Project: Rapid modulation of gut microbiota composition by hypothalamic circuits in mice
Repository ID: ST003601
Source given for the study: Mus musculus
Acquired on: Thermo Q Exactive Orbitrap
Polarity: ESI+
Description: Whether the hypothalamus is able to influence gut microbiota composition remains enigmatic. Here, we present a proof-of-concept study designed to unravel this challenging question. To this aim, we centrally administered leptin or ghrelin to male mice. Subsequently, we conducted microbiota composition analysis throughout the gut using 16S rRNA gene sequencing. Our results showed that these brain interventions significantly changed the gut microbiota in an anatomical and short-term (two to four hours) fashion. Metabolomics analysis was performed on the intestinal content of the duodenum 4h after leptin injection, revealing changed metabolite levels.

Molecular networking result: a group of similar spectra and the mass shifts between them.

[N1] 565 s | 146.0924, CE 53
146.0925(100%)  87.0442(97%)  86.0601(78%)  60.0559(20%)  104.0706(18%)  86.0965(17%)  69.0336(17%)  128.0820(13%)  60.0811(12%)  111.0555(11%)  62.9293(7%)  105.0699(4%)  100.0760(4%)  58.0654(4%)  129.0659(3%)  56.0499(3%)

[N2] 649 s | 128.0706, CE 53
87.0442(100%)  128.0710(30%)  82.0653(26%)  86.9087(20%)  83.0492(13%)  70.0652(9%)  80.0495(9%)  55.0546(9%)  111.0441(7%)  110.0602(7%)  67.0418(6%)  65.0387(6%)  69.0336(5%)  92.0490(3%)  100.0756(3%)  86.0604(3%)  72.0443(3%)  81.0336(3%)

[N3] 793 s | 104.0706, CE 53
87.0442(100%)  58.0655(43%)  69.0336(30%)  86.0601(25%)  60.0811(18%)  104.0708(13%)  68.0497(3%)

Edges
N3 to N1: +42.0218, +CH2N2
N3 to N2: +24.0000, +C2

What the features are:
N3: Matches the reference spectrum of gamma-Aminobutyric acid. Formula C4H9NO2, ion [M+H]+, structure C(N)CCC(=O)O. Could also be 3-aminoisobutanoic acid (CC(CN)C(=O)O). Belongs to Carboxylic acids and derivatives.
N1: Neutral formula C5H11N3O2 ([M+H]+); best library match 4-guanidinobutanoic acid, SMILES NC(N)=NCCCC(=O)O. Belongs to Organic acids and derivatives / Carboxylic acids and derivatives.
N2: The ion is C6H10NO2+.
